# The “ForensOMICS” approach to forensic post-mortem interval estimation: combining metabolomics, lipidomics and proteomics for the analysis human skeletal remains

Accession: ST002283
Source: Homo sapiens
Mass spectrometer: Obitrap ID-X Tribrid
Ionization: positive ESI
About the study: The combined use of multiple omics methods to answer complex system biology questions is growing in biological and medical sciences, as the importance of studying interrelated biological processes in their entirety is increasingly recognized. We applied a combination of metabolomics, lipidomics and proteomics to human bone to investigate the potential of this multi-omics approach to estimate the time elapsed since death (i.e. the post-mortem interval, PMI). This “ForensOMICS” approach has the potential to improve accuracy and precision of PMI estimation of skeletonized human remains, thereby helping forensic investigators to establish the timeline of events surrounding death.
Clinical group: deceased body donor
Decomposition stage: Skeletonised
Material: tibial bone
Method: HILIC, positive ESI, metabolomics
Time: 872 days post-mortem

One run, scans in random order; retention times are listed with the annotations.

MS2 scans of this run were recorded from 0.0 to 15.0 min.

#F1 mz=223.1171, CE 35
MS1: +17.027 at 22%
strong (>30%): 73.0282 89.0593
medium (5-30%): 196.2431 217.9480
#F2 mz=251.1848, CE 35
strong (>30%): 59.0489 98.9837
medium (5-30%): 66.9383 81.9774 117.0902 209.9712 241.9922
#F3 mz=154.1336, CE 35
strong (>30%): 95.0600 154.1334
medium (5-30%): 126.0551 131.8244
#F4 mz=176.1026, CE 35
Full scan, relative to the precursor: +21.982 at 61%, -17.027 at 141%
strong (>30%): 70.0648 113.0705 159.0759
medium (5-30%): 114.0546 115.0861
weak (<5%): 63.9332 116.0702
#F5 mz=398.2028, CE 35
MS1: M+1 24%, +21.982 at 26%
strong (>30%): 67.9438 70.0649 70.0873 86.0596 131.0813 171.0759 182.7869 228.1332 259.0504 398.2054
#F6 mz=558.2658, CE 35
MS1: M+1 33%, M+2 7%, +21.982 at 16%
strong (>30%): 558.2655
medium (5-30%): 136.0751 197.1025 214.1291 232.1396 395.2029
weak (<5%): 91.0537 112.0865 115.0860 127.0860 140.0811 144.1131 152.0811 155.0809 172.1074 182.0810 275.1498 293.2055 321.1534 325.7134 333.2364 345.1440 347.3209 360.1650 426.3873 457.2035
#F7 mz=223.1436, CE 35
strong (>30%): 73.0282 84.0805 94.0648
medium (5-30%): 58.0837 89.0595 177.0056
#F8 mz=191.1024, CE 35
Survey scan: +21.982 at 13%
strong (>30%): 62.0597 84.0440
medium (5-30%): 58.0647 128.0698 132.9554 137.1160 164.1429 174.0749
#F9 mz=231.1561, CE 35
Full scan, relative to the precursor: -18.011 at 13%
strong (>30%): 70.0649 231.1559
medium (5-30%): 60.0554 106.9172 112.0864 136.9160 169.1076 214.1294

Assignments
F1 (223.1171): The ion is C9H19O6+. RT = 11.5 min
F2 (251.1848): Fragments: 117.0902 C6H13O2+, 59.0489 C3H7O+. C12H27O5+; most likely C12H26O5 as [M+H]+. No structure assigned. Likely class: Organooxygen compounds. Estimated probability 0.92. RT = 11.5 min.
Structure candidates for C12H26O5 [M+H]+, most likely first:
Tetrapropylene glycol, CC(O)COC(C)COC(C)COC(C)CO (0.46)
3-[3-[3-(3-hydroxypropoxy)propoxy]propoxy]propan-1-ol, OCCCOCCCOCCCOCCCO (0.10)
CC(O)COCC(C)OC(C)COCC(C)O (0.06)
CC(O)COC(C)COCC(C)OCC(C)O (0.06)
1-[2-[2-(2-hydroxypropoxy)propoxy]propoxy]propan-2-ol, CC(O)COCC(C)OCC(C)OCC(C)O (0.06)
not listed (0.26)
F3 (154.1336): The ion is C8H16N3+. Possibly formed in the source. Estimated probability 0.98. RT = 10.7 min
F4 (176.1026): Fragment formulas: 159.0759 C6H11N2O3+, 113.0705 C5H9N2O+, 70.0648 C4H8N+. Putatively Citrulline (C6H13N3O3, [M+H]+): N=C(O)NCCCC(N)C(=O)O Regioisomers cannot be ruled out by MS2. Class: Organic acids and derivatives / Carboxylic acids and derivatives. RT = 10.9 min
F5 (398.2028): C17H28N5O6+; most likely C17H27N5O6 as [M+H]+. No structure assigned. Likely class: Carboxylic acids and derivatives. RT = 10.7 min
F6 (558.2658): C26H36N7O7+; most likely C26H35N7O7 as [M+H]+. No structure assigned. Likely class: Polypeptides. RT = 10.9 min.
Structure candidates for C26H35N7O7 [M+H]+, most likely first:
N=C(N)NCCCC(NC(=O)CN)C(=O)NC(Cc1ccc(O)cc1)C(=O)NC(Cc1ccc(O)cc1)C(=O)O (in silico) (0.13)
not listed (0.87)
F7 (223.1436): Fragments: 94.0648 C6H8N+, 84.0805 C5H10N+, 73.0282 C3H5O2+. The ion is C12H19N2O2+. Estimated probability 0.95. RT = 11.1 min
F8 (191.1024): C7H15N2O4+; most likely C7H14N2O4 as [M+H]+. No structure assigned. Likely class: Carboxylic acids and derivatives. RT = 10.7 min.
Structure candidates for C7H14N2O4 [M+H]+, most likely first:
n5-(2-hydroxyethyl)-l-glutamine, NC(CCC(=O)NCCO)C(=O)O (0.15)
2-amino-5-(2-aminoethoxy)-5-oxopentanoic acid, NCCOC(=O)CCC(N)C(=O)O (0.09)
not listed (0.76)
F9 (231.1561): C8H19N6O2+; most likely C8H18N6O2 as [M+H]+. No structure assigned. Likely class: Carboxylic acids and derivatives. RT = 12.1 min.
Structure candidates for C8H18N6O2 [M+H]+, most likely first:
NC(=O)CNC(=O)C(N)CCCN=C(N)N (0.16)
not listed (0.84)
